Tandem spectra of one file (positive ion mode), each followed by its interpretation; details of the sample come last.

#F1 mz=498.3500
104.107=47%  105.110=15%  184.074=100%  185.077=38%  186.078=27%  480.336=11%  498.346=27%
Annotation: Not annotated. tR 7.7 min.

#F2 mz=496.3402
104.107=46%[C5H14NO+]  184.074=100%[C5H15NO4P+]  313.274=4%  478.330=11%[C24H49NO6P+ loss of H2O]  496.341=26%[C24H51NO7P+ precursor]
Annotation: Lipid: LPC 16:0 (C24H50NO7P, [M+H]+). tR 7.7 min.

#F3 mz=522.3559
104.107=42%[C5H14NO+]  184.074=100%[C5H15NO4P+]  339.290=3%  504.346=11%[C26H51NO6P+ loss of H2O]  522.357=23%[C26H53NO7P+ precursor]
Annotation: Lipid: LPC 18:1 (C26H52NO7P, [M+H]+). Double-bond position and branching are not determined. tR 7.7 min.

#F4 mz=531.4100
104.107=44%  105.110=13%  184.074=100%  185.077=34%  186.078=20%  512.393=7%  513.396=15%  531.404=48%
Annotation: No confident match or formula. tR 7.7 min.

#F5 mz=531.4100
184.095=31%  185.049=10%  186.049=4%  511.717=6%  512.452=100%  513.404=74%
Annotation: Unknown. tR 7.7 min.

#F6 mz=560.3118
104.107=100%[C5H14NO+]  445.203=3%  501.239=45%[C23H43KO7P+ loss of C3H9N]  504.277=3%  560.310=13%[C26H52KNO7P+ precursor]
Annotation: [M+K]+ of LPC 18:1, C26H52NO7P. tR 7.8 min.

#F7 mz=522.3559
104.107=46%[C5H14NO+]  184.074=100%[C5H15NO4P+]  339.290=3%  504.346=12%[C26H51NO6P+ loss of H2O]  522.357=25%[C26H53NO7P+ precursor]
Annotation: Level 3: LPC 18:1 | C26H52NO7P | [M+H]+. Double-bond position and branching are not determined. tR 7.9 min.

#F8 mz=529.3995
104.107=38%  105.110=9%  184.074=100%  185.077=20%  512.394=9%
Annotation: Unassigned. tR 7.9 min.

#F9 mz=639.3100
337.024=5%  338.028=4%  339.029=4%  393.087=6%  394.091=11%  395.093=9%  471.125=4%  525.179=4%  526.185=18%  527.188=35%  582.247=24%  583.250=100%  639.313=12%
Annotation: Unassigned. tR 8.0 min.

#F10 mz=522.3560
104.107=45%[C5H14NO+]  184.074=100%[C5H15NO4P+]  504.346=12%[C26H51NO6P+ loss of H2O]  522.357=25%[C26H53NO7P+ precursor]
Annotation: [M+H]+ of LPC 18:1, C26H52NO7P (rule-based lipid annotation). tR 8.0 min.

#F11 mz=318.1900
95.085=7%[C7H11+]  97.065=45%[C6H9O+]  99.044=100%[C5H7O2+]  101.060=14%[C5H9O2+]  109.065=5%[C7H9O+]  111.044=6%[C6H7O2+]  111.081=5%[C7H11O+]  113.060=9%[C6H9O2+]  115.075=41%[C6H11O2+]  123.081=8%[C8H11O+ loss of C7H17NO5]  125.060=4%  127.076=4%  141.092=9%[C8H13O2+ loss of C7H15NO4]  145.050=5%[C6H9O4+ loss of C9H19NO2]  157.086=60%[C8H13O3+ loss of C7H15NO3]  169.087=8%[C9H13O3+ loss of C6H15NO3]  203.091=5%[C9H15O5+ loss of C6H13NO]  318.191=27%[C15H28NO6+ precursor]
Annotation: Likely formula C15H24O6 ([M+NH4]+, ion C15H28NO6+). tR 8.2 min.

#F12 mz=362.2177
95.085=22%[C7H11+]  97.065=69%[C6H9O+]  99.044=100%[C5H7O2+]  101.060=56%[C5H9O2+]  109.101=22%[C8H13+]  111.044=13%[C6H7O2+]  111.081=32%[C7H11O+]  113.060=73%[C6H9O2+]  115.075=41%[C6H11O2+]  123.080=61%[C8H11O+]  131.070=34%[C6H11O3+]  132.139=47%  133.142=16%  135.118=15%[C10H15+]  137.096=19%[C9H13O+]  141.092=17%[C8H13O2+]  157.086=23%[C8H13O3+]  243.160=30%[C13H23O4+ loss of C4H9NO3]
Annotation: Composition C17H32NO7+; not identified further. tR 8.3 min.

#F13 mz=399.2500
98.984=4%[H4O4P+]  101.096=9%[C6H13O+ (*CCOCCCC)]  125.000=4%[C2H6O4P+]  143.011=13%[C2H8O5P+]  199.073=100%[C6H16O5P+]  243.100=4%[C8H20O6P+ loss of C10H20O]  296.295=3%  299.163=36%[C12H28O6P+ (*OP(=O)(OCCOCCCC)OCCOCCCC)]  381.316=3%
Annotation: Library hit: Tri(butoxyethyl)phosphate; C18H39O7P; [M+H]+; CCCCOCCOP(=O)(OCCOCCCC)OCCOCCCC. Regioisomers cannot be ruled out by MS2. tR 8.3 min.

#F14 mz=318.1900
95.085=8%[C7H11+]  97.065=39%[C6H9O+]  99.044=100%[C5H7O2+]  101.060=13%[C5H9O2+]  109.065=4%[C7H9O+]  109.101=5%[C8H13+]  111.044=4%[C6H7O2+]  113.060=10%[C6H9O2+]  115.075=31%[C6H11O2+]  123.081=8%[C8H11O+ loss of C7H17NO5]  137.096=5%[C9H13O+ loss of C6H15NO5]  141.091=8%[C8H13O2+ loss of C7H15NO4]  143.071=4%[C7H11O3+ loss of C8H17NO3]  145.050=8%[C6H9O4+ loss of C9H19NO2]  157.086=55%[C8H13O3+ loss of C7H15NO3]  169.086=7%[C9H13O3+ loss of C6H15NO3]  203.092=5%[C9H15O5+ loss of C6H13NO]  318.190=15%[C15H28NO6+ precursor]
Annotation: Likely formula C15H24O6 ([M+NH4]+, ion C15H28NO6+). tR 8.3 min.

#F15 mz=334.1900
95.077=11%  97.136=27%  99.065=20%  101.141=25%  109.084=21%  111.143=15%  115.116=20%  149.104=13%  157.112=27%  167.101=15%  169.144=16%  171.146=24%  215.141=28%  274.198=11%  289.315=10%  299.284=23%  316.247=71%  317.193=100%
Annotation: No confident match or formula. tR 8.4 min.

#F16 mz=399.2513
98.984=9%[H4O4P+]  101.096=13%[C6H13O+]  123.042=5%  125.000=5%[C2H6O4P+]  143.011=19%[C2H8O5P+]  181.084=3%  183.063=3%  199.074=100%[C6H16O5P+]  243.100=4%[C8H20O6P+ loss of C10H20O]  267.121=8%  296.296=5%  299.163=21%[C12H28O6P+ loss of C6H12O]  381.316=4%
Annotation: Tentative: Tri(butoxyethyl)phosphate (C18H39O7P, [M+H]+), C(COCCCC)OP(=O)(OCCOCCCC)OCCOCCCC, or a close isomer. Class: Organic phosphoric acids and derivatives. tR 8.5 min.

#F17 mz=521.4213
95.085=12%[C7H11+]  97.101=8%[C7H13+]  109.101=11%[C8H13+]  121.101=8%[C9H13+]  123.117=9%[C9H15+]  175.148=7%[C13H19+]  249.185=8%[C16H25O2+]  264.269=9%  277.217=8%[C18H29O2+]  355.265=14%  369.280=8%  405.373=14%[C27H49O2+ loss of C5H8O3]  467.389=50%[C32H51O2+ loss of 3 H2O]  485.399=22%[C32H53O3+ loss of 2 H2O]  502.499=16%  503.410=100%[C32H55O4+ loss of H2O]  503.502=13%  521.426=22%[C32H57O5+ precursor]
Annotation: Best ion formula, uncertain: C32H57O5+. tR 8.5 min.

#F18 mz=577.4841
95.085=6%[C7H11+]  97.101=5%[C7H13+]  109.101=4%[C8H13+]  121.101=10%[C9H13+]  139.112=17%[C9H15O+]  185.118=11%[C10H17O3+]  203.128=6%[C10H19O4+]  263.238=5%[C18H31O+]  279.232=8%[C18H31O2+]  357.352=6%[C26H45+]  375.363=8%[C26H47O+]  415.356=5%[C28H47O2+ loss of C8H18O3]  433.369=13%[C28H49O3+ loss of C8H16O2]  513.468=8%[C35H61O2+ loss of CH2O2 + H2O]  523.452=15%[C36H59O2+ loss of 3 H2O]  541.463=61%[C36H61O3+ loss of 2 H2O]  559.473=78%[C36H63O4+ loss of H2O]  577.484=100%[C36H65O5+ precursor]
Annotation: Composition C36H65O5+; not identified further. tR 8.7 min.

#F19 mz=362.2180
91.054=18%[C7H7+]  95.086=20%[C7H11+]  97.065=90%[C6H9O+]  99.044=100%[C5H7O2+]  101.060=55%[C5H9O2+]  109.101=16%[C8H13+]  111.081=28%[C7H11O+]  113.060=66%[C6H9O2+]  115.076=44%[C6H11O2+]  121.102=24%[C9H13+]  123.081=25%[C8H11O+]  131.071=20%[C6H11O3+]  132.139=41%  137.096=20%[C9H13O+]  157.086=16%[C8H13O3+]  169.086=22%[C9H13O3+ loss of C8H19NO4]  243.160=30%[C13H23O4+ loss of C4H9NO3]  269.304=18%
Annotation: Composition C17H32NO7+; not identified further. tR 8.7 min.

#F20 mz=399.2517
98.984=8%[H4O4P+]  101.096=13%[C6H13O+]  123.042=5%  125.000=5%[C2H6O4P+]  143.011=20%[C2H8O5P+]  199.074=100%[C6H16O5P+]  243.100=4%[C8H20O6P+ loss of C10H20O]  267.121=5%  296.295=4%  299.163=21%[C12H28O6P+ loss of C6H12O]  309.280=4%  381.316=4%
Annotation: C18H39O7P, [M+H]+: Tri(butoxyethyl)phosphate or an isomer (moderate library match). CCCCOCCOP(=O)(OCCOCCCC)OCCOCCCC. tR 8.7 min.

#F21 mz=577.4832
95.085=6%[C7H11+]  97.101=4%[C7H13+]  121.101=10%[C9H13+]  139.112=15%[C9H15O+]  185.118=10%[C10H17O3+]  203.128=5%[C10H19O4+]  263.238=6%[C18H31O+]  279.232=7%[C18H31O2+]  289.253=5%[C20H33O+]  357.352=6%[C26H45+]  375.363=8%[C26H47O+]  415.357=5%[C28H47O2+ loss of C8H18O3]  433.369=14%[C28H49O3+ loss of C8H16O2]  513.468=8%[C35H61O2+ loss of CH2O2 + H2O]  523.452=16%[C36H59O2+ loss of 3 H2O]  541.463=64%[C36H61O3+ loss of 2 H2O]  559.473=77%[C36H63O4+ loss of H2O]  577.484=100%[C36H65O5+ precursor]
Annotation: Composition C36H65O5+; not identified further. tR 8.8 min.

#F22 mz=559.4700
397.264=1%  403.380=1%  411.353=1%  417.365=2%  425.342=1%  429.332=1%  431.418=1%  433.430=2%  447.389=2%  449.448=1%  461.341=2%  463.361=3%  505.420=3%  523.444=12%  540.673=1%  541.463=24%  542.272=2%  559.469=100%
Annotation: Unassigned. tR 8.8 min.

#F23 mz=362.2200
97.065=65%[C6H9O+]  99.044=100%[C5H7O2+]  101.060=58%[C5H9O2+]  113.060=56%[C6H9O2+]  115.076=21%[C6H11O2+]  123.081=24%[C8H11O+]  129.977=13%  131.071=14%[C6H11O3+]  132.139=34%  133.143=20%  135.120=12%  137.096=21%[C9H13O+]  141.091=19%[C8H13O2+]  157.086=49%[C8H13O3+]  165.093=17%  269.301=16%  281.150=14%  334.204=15%
Annotation: Composition C17H32NO7+; not identified further. tR 8.9 min.

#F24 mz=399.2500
98.984=6%[H4O4P+]  101.096=10%[C6H13O+ (*CCOCCCC)]  125.000=4%[C2H6O4P+]  143.011=16%[C2H8O5P+]  199.073=100%[C6H16O5P+]  243.100=4%[C8H20O6P+ loss of C10H20O]  267.121=3%  299.163=32%[C12H28O6P+ (*OP(=O)(OCCOCCCC)OCCOCCCC)]  381.316=3%
Annotation: [M+H]+, C18H39O7P, CCCCOCCOP(=O)(OCCOCCCC)OCCOCCCC, Tri(butoxyethyl)phosphate [level 2] No standard was run, so an isomer is possible. tR 8.9 min.

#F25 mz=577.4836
95.086=4%[C7H11+]  121.102=7%[C9H13+]  139.112=11%[C9H15O+]  185.118=8%[C10H17O3+]  203.129=4%[C10H19O4+]  263.238=4%[C18H31O+]  279.232=9%[C18H31O2+]  357.352=4%[C26H45+]  375.363=5%[C26H47O+]  391.358=4%[C26H47O2+ loss of C10H18O3]  415.356=4%[C28H47O2+ loss of C8H18O3]  429.375=3%[C29H49O2+ loss of C7H16O3]  433.369=10%[C28H49O3+ loss of C8H16O2]  513.469=6%[C35H61O2+ loss of CH2O2 + H2O]  523.452=12%[C36H59O2+ loss of 3 H2O]  541.463=50%[C36H61O3+ loss of 2 H2O]  559.473=62%[C36H63O4+ loss of H2O]  577.484=100%[C36H65O5+ precursor]
Annotation: Composition C36H65O5+; not identified further. tR 8.9 min.

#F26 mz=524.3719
104.107=27%[C5H14NO+]  184.074=100%[C5H15NO4P+]  506.362=8%[C26H53NO6P+ loss of H2O]  524.372=16%[C26H55NO7P+ precursor]
Annotation: LPC 18:0, C26H54NO7P, [M+H]+; lysophosphatidylcholine by its class-specific fragments. Branching and the place of the chain on the backbone are not determined. tR 9.0 min.

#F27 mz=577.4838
95.085=6%[C7H11+]  97.101=4%[C7H13+]  121.101=8%[C9H13+]  125.096=4%[C8H13O+]  139.112=13%[C9H15O+]  185.118=9%[C10H17O3+]  203.128=4%[C10H19O4+]  263.238=4%[C18H31O+]  279.232=19%[C18H31O2+]  357.353=4%[C26H45+]  375.363=6%[C26H47O+]  391.358=6%[C26H47O2+ loss of C10H18O3]  433.369=8%[C28H49O3+ loss of C8H16O2]  513.468=6%[C35H61O2+ loss of CH2O2 + H2O]  523.452=12%[C36H59O2+ loss of 3 H2O]  541.463=43%[C36H61O3+ loss of 2 H2O]  559.473=58%[C36H63O4+ loss of H2O]  577.484=100%[C36H65O5+ precursor]
Annotation: Composition C36H65O5+; not identified further. tR 9.1 min.

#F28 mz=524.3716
104.107=46%[C5H14NO+]  184.074=100%[C5H15NO4P+]  341.306=4%  506.361=12%[C26H53NO6P+ loss of H2O]  524.372=27%[C26H55NO7P+ precursor]
Annotation: Level 3: LPC 18:0 | C26H54NO7P | [M+H]+. tR 9.3 min.

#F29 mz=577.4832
95.085=9%[C7H11+]  97.101=8%[C7H13+]  109.101=6%[C8H13+]  121.101=14%[C9H13+]  125.096=9%[C8H13O+]  139.112=22%[C9H15O+]  171.102=7%[C9H15O3+]  185.118=13%[C10H17O3+]  203.128=6%[C10H19O4+]  279.232=18%[C18H31O2+]  375.363=9%[C26H47O+]  391.358=6%[C26H47O2+ loss of C10H18O3]  433.369=11%[C28H49O3+ loss of C8H16O2]  513.468=7%[C35H61O2+ loss of CH2O2 + H2O]  523.452=14%[C36H59O2+ loss of 3 H2O]  541.463=52%[C36H61O3+ loss of 2 H2O]  559.473=72%[C36H63O4+ loss of H2O]  577.484=100%[C36H65O5+ precursor]
Annotation: Composition C36H65O5+; not identified further. tR 9.3 min.

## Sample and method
Source: Homo sapiens
MS platform: LTQ Velos ETD
Method: LC-MS/MS lipidomics, positive mode
Material: blood plasma
Study: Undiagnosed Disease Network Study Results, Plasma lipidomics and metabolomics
